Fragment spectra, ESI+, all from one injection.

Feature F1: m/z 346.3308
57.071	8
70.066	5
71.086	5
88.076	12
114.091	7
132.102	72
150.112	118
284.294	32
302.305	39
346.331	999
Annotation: Ion formula C20H44NO3+; adduct and structure open. Likely class: Organonitrogen compounds. (p = 1.00). Retention 373 s. Collision energy 30.
Peak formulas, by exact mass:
346.331: precursor
302.305: C18H40NO2+ (loss of C2H4O)
284.294: C18H38NO+ (loss of C2H6O2)
150.112: C6H16NO3+
132.102: C6H14NO2+
114.091: C6H12NO+
88.076: C4H10NO+
71.086: C5H11+
70.066: C4H8N+
57.071: C4H9+

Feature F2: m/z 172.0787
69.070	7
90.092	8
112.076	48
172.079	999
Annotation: Ion formula C8H14NOS+; adduct and structure open. (p = 0.97). Retention 385 s. Collision energy 30.
Peak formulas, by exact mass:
172.079: precursor
112.076: C6H10NO+ (loss of C2H4S)
90.092: C4H12NO+ (loss of C4H2S)
69.070: C5H9+

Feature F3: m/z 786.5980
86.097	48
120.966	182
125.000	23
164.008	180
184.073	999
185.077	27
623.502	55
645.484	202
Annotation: Ion formula C44H85NO8P+; adduct and structure open. Likely class: Glycerophospholipids. (p = 0.93). Retention 397 s. Collision energy 30.
Peak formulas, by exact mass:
645.484: C36H70O7P+
184.073: C5H15NO4P+
86.097: C5H12N+

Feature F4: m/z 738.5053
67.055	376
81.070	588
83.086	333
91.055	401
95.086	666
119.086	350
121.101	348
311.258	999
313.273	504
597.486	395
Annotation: PE 36:5, C41H72NO8P, [M+H]+; phosphatidylethanolamine by its class-specific fragments. Retention 398 s. Collision energy 30.
Peak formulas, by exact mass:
313.273: C19H37O3+
311.258: C19H35O3+
121.101: C9H13+
119.086: C9H11+
95.086: C7H11+
91.055: C7H7+
83.086: C6H11+
81.070: C6H9+
67.055: C5H7+

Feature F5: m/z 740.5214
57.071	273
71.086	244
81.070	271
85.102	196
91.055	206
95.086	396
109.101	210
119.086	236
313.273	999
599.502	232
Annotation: [M+H]+ of C41H74NO8P. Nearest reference: PE 36:4; the fit is partial. (phosphatidylethanolamine). Retention 399 s. Collision energy 30.
Peak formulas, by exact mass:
599.502: C39H67O4+
313.273: C19H37O3+
119.086: C9H11+
109.101: C8H13+
95.086: C7H11+
91.055: C7H7+

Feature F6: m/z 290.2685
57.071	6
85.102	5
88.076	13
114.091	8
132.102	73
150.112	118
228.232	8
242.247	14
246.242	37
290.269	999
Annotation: Ion formula C16H36NO3+; adduct and structure open. Likely class: Organonitrogen compounds. (p = 1.00). Retention 406 s. Collision energy 30.
Peak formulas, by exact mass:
290.269: precursor
246.242: C14H32NO2+ (loss of C2H4O)
242.247: C15H32NO+ (loss of CH4O2)
228.232: C14H30NO+ (loss of C2H6O2)
150.112: C6H16NO3+
132.102: C6H14NO2+
114.091: C6H12NO+
88.076: C4H10NO+
85.102: C6H13+
57.071: C4H9+

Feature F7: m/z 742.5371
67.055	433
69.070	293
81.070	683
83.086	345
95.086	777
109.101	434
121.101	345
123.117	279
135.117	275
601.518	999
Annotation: Fragments are those of a phosphatidylethanolamine. Mass fits PE 36:3, C41H76NO8P, as [M+H]+. Retention 406 s. Collision energy 30.
Peak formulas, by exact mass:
601.518: C39H69O4+
135.117: C10H15+
123.117: C9H15+
121.101: C9H13+
109.101: C8H13+
95.086: C7H11+
83.086: C6H11+
81.070: C6H9+
69.070: C5H9+
67.055: C5H7+

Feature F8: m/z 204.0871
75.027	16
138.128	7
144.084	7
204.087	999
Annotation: Ion formula C9H18NS2+; adduct and structure open. (p = 0.94). Retention 416 s. Collision energy 30.
Peak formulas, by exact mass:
204.087: precursor
144.084: C7H14NS+ (loss of C2H4S)
138.128: C9H16N+ (loss of H2S2)
75.027: C3H7S+
Ranked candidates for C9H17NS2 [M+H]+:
CC1SC(C)N2CCCCC2S1, p=14%
something else, p=86%

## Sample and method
Organism or sample type: Mus musculus
MS platform: Thermo Q Exactive HF-X Orbitrap
This injection: treatment: fed (control); method: HILIC positive mode; extract: acetonitrile/methanol/water 4/4/2; material: Liver; genotype: wild type; chromatography: HILIC; Merck ZIC-HILIC (2.1x100 mm, 3.5 μm)
Title: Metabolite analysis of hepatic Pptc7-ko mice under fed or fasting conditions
